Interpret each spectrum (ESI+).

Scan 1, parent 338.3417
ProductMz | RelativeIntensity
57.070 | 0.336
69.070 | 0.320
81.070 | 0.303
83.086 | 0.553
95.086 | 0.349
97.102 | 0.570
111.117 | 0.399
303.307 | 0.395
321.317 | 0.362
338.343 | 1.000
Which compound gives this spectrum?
Ion C22H44NO+, likely [M+H]+ of C22H43NO; structure open. (p = 0.97). RT = 348 s Energy setting: 27.5.

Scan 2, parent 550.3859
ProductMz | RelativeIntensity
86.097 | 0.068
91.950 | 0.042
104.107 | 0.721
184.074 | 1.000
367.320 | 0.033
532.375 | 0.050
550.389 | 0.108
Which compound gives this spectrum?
Fragments are those of a lysophosphatidylcholine. Mass fits LPC 20:1, C28H56NO7P, as [M+H]+. RT = 260 s Energy setting: 27.5.

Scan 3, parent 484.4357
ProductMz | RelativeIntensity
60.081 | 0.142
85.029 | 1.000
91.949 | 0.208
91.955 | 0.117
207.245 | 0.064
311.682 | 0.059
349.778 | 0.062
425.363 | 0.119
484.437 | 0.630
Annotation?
Fragment formulas: 425.363 C26H49O4+, 85.029 C4H5O2+, 60.081 C3H10N+. Fragments are those of a acylcarnitine. Mass fits CAR 22:0, C29H57NO4, as [M+H]+. RT = 336 s Energy setting: 27.5.

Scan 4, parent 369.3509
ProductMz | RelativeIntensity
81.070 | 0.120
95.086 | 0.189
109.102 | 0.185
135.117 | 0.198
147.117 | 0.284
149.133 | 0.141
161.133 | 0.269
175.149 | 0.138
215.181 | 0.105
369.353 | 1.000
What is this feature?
Ion formula C27H45+; adduct and structure open. (p = 1.00). RT = 302 s Energy setting: 27.5.

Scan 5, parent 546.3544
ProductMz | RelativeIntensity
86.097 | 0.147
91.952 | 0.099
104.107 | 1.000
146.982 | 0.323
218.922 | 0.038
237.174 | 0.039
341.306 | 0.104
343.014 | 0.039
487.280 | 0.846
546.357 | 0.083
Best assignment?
[M+Na]+ of LPC 18:0, C26H54NO7P; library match, given at the level the spectrum supports. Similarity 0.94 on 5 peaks. RT = 279 s Energy setting: 27.5.

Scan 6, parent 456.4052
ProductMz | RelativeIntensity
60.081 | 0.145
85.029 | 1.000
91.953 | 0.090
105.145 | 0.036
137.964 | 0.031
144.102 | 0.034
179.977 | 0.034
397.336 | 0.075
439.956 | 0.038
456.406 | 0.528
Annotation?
acylcarnitine; CAR 20:0; C27H53NO4; [M+H]+. RT = 276 s Energy setting: 27.5.

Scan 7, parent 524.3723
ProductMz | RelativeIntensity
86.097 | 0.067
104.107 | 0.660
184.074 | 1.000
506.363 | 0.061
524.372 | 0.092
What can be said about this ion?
Lipid: LPC 18:0 (C26H54NO7P, [M+H]+). RT = 278 s Energy setting: 27.5.

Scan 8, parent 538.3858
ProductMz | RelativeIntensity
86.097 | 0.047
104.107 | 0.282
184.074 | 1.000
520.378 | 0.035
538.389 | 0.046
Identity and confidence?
Fragments: 184.074 C5H15NO4P+, 104.107 C5H14NO+, 86.097 C5H12N+. Level 3: LPC 19:0 | C27H56NO7P | [M+H]+. RT = 257 s Energy setting: 27.5.

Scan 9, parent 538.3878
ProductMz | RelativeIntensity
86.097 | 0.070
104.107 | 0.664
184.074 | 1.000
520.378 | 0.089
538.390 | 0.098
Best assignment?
Assigned ions: 520.378 C27H55NO6P+, 184.074 C5H15NO4P+, 104.107 C5H14NO+. Lipid: LPC 19:0 (C27H56NO7P, [M+H]+). RT = 278 s Energy setting: 27.5.

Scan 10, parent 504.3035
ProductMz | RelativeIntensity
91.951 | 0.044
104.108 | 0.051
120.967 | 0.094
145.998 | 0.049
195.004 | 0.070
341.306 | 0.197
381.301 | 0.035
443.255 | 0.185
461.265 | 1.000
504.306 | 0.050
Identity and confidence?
Peaks explained: 461.265 C21H43NaO7P+, 341.306 C21H41O3+. LPE 18:0, C23H48NO7P, [M+Na]+ (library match). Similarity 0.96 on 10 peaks. RT = 249 s Energy setting: 27.5.

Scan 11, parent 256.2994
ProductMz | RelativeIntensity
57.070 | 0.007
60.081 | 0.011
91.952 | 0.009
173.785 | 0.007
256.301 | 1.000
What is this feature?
Ion formula C17H38N+; adduct and structure open. (p = 1.00). RT = 295 s Energy setting: 27.5.
Ranked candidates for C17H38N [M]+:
- Trimethyltetradecylammonium, CCCCCCCCCCCCCC[N+](C)(C)C: 30%
- something else: 70%

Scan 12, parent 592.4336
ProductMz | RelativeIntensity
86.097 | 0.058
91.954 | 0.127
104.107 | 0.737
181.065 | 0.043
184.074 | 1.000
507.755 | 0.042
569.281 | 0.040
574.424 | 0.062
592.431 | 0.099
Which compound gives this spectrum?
Assigned ions: 574.424 C31H61NO6P+, 184.074 C5H15NO4P+, 104.107 C5H14NO+. Fragments are those of a lysophosphatidylcholine. Mass fits LPC 23:1, C31H62NO7P, as [M+H]+. RT = 319 s Energy setting: 27.5.

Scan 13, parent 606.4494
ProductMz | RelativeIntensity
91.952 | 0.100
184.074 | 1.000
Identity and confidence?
Ion C32H65NO7P+, likely [M+H]+ of C32H64NO7P; structure open. (p = 0.96). RT = 340 s Energy setting: 27.5.

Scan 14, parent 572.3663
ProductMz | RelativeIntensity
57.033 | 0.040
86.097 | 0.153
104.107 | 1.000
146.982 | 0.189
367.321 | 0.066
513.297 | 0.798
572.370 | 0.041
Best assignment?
Main product ions: 513.297 C25H47NaO7P+, 146.982 C2H5NaO4P+, 104.107 C5H14NO+, 86.097 C5H12N+. Ion C28H56NNaO7P+, likely [M+Na]+ of C28H56NO7P; structure open. (p = 0.98). RT = 250 s Energy setting: 27.5.

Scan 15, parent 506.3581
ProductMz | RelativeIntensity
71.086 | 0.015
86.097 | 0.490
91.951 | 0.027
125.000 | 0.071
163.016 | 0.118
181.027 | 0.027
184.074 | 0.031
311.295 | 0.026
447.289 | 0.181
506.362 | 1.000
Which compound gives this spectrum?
Fragment formulas: 447.289 C23H44O6P+, 163.016 C5H8O4P+, 86.097 C5H12N+. Ion formula C26H53NO6P+; adduct and structure open. Class: Glycerophospholipids. (p = 1.00). RT = 248 s Energy setting: 27.5.

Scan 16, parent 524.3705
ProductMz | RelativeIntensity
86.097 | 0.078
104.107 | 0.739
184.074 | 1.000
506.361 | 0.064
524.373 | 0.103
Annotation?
Level 3: LPC 18:0 | C26H54NO7P | [M+H]+. RT = 255 s Energy setting: 27.5.

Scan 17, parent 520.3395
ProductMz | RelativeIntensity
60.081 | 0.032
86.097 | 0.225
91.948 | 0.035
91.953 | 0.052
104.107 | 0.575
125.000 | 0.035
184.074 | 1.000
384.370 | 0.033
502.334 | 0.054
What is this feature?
LPC 18:2, C26H50NO7P, [M+H]+ (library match). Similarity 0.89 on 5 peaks. RT = 268 s Energy setting: 27.5.

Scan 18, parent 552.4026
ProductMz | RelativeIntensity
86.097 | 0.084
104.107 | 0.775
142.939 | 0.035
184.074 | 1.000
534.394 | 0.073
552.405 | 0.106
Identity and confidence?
Fragments are those of a lysophosphatidylcholine. Mass fits LPC 20:0, C28H58NO7P, as [M+H]+. RT = 298 s Energy setting: 27.5.

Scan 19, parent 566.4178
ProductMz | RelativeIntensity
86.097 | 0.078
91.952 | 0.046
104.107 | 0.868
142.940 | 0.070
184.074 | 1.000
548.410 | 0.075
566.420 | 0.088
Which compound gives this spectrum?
Peaks explained: 548.410 C29H59NO6P+, 184.074 C5H15NO4P+, 104.107 C5H14NO+, 86.097 C5H12N+. [M+H]+ of LPC 21:0, C29H60NO7P (rule-based lipid annotation). RT = 323 s Energy setting: 27.5.

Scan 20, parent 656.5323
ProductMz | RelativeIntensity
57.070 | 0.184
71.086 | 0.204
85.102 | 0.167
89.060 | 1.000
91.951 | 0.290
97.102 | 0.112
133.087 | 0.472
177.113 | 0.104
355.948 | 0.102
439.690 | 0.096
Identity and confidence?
Assigned ions: 97.102 C7H13+, 85.102 C6H13+, 71.086 C5H11+, 57.070 C4H9+. Ion C34H74NO10+, likely [M+NH4]+ of C34H70O10; structure open. (p = 0.95). RT = 281 s Energy setting: 27.5.
Ranked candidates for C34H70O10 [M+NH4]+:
- CCCCCCCCCCCCCCCCOCCOCCOCCOCCOCCOCCOCCOCCOCCO: 51%
- something else: 49%

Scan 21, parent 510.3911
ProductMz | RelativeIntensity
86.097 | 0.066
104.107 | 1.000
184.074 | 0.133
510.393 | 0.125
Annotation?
Marker ions: 184.074 phosphocholine head group, 104.107 choline. [M+H]+ of LPC O-18:0, C26H56NO6P; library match, given at the level the spectrum supports. RT = 266 s Energy setting: 27.5.

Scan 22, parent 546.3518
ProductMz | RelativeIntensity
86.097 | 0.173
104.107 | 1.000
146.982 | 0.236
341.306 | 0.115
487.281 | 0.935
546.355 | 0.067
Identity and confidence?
[M+Na]+ of LPC 18:0, C26H54NO7P; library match, given at the level the spectrum supports. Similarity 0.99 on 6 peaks. RT = 255 s Energy setting: 27.5.

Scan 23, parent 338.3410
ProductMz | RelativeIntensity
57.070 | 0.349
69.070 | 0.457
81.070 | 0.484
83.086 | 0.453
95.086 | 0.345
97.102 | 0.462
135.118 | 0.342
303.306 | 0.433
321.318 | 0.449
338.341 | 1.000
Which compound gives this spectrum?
Assigned ions: 97.102 C7H13+, 83.086 C6H11+, 81.070 C6H9+, 69.070 C5H9+. C22H43NO, [M+H]+: FA 22:1 amide or an isomer (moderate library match). RT = 261 s Energy setting: 27.5.

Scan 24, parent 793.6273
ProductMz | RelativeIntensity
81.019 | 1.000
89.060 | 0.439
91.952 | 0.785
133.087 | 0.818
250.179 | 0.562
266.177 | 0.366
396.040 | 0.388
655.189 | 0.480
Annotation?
Not annotated. RT = 268 s Energy setting: 27.5.

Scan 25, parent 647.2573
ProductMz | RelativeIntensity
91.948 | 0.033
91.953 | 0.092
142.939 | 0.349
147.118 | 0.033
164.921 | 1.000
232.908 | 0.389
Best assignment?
Unassigned. RT = 305 s Energy setting: 27.5.

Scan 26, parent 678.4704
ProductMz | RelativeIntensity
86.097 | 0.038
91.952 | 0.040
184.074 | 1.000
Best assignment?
Ion formula C35H69NO9P+; adduct and structure open. (p = 0.97). RT = 270 s Energy setting: 27.5.

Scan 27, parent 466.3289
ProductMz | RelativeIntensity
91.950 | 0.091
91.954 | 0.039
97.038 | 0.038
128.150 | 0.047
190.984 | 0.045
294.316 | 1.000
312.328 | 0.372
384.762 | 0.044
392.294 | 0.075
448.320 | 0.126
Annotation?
Peaks explained: 448.320 C23H47NO5P+, 392.294 C20H43NO4P+, 312.328 C20H42NO+, 294.316 C20H40N+. Ion C23H49NO6P+, likely [M+H]+ of C23H48NO6P; structure open. (p = 0.95). RT = 270 s Energy setting: 27.5.

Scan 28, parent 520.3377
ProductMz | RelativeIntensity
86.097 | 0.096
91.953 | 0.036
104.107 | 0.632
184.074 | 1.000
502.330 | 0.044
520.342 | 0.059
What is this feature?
[M+H]+ of LPC 18:2, C26H50NO7P (rule-based lipid annotation). RT = 246 s Energy setting: 27.5.

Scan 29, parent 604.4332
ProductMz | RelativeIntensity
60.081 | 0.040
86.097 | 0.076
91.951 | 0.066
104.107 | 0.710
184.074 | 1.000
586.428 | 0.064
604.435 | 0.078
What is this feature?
[M+H]+ of LPC 24:2, C32H62NO7P (rule-based lipid annotation). RT = 301 s Energy setting: 27.5.

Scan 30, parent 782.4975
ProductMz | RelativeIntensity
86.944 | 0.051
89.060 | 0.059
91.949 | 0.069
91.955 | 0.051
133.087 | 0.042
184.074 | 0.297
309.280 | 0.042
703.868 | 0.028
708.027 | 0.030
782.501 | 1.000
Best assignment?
No annotation. RT = 346 s Energy setting: 27.5.

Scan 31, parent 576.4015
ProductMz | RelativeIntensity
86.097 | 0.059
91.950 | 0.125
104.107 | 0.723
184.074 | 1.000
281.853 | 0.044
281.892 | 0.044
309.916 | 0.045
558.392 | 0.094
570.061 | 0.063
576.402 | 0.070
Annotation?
Fragment formulas: 558.392 C30H57NO6P+, 184.074 C5H15NO4P+, 104.107 C5H14NO+, 86.097 C5H12N+. [M+H]+ of LPC 22:2, C30H58NO7P (rule-based lipid annotation). RT = 258 s Energy setting: 27.5.

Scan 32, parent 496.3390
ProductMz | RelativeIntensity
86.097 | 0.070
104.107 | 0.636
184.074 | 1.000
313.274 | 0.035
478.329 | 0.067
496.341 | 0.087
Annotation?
Fragments are those of a lysophosphatidylcholine. Mass fits LPC 16:0, C24H50NO7P, as [M+H]+. RT = 266 s Energy setting: 27.5.

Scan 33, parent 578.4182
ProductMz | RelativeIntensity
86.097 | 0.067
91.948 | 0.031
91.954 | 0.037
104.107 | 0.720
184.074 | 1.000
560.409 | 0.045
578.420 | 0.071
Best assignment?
lysophosphatidylcholine; LPC 22:1; C30H60NO7P; [M+H]+. Double-bond position and branching are not determined. RT = 298 s Energy setting: 27.5.

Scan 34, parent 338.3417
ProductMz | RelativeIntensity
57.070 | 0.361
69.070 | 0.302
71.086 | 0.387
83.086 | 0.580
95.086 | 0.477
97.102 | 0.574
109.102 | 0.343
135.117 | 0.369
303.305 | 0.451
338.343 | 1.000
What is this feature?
[M+H]+ of FA 22:1 amide, C22H43NO. (p = 0.95). RT = 284 s Energy setting: 27.5.

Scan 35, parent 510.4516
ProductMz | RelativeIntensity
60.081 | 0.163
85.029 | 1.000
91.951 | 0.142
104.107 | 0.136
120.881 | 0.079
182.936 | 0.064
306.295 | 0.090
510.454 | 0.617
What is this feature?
Ion formula C31H60NO4+; adduct and structure open. Class: Fatty Acyls. (p = 0.98). RT = 334 s Energy setting: 27.5.

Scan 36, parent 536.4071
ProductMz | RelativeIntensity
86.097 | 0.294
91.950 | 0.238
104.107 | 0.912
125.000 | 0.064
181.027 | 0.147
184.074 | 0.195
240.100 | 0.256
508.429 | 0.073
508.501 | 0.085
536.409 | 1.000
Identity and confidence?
Main product ions: 240.100 C8H19NO5P+, 184.074 C5H15NO4P+, 181.027 C5H10O5P+, 125.000 C2H6O4P+, 104.107 C5H14NO+, 86.097 C5H12N+. Ion C28H59NO6P+, likely [M+H]+ of C28H58NO6P; structure open. Class: Glycerophospholipids. (p = 0.92). RT = 314 s Energy setting: 27.5.

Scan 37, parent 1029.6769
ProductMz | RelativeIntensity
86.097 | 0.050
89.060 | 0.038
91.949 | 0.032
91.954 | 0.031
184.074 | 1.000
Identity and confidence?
Unknown. RT = 283 s Energy setting: 27.5.

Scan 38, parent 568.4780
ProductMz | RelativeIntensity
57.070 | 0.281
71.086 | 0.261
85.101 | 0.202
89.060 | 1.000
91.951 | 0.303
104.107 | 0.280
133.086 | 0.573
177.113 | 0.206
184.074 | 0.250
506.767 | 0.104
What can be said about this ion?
Ion formula C30H66NO8+; adduct and structure open. Class: Organooxygen compounds. (p = 1.00). RT = 288 s Energy setting: 27.5.

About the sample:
Organism or sample type: Mus musculus
Mass spectrometer: Thermo Q Exactive Orbitrap
Treatment: dimethyl fumarate
Material: blood plasma
Medium: control diet
Sample metadata: sample source: Plasma; diet: ctrl
Title: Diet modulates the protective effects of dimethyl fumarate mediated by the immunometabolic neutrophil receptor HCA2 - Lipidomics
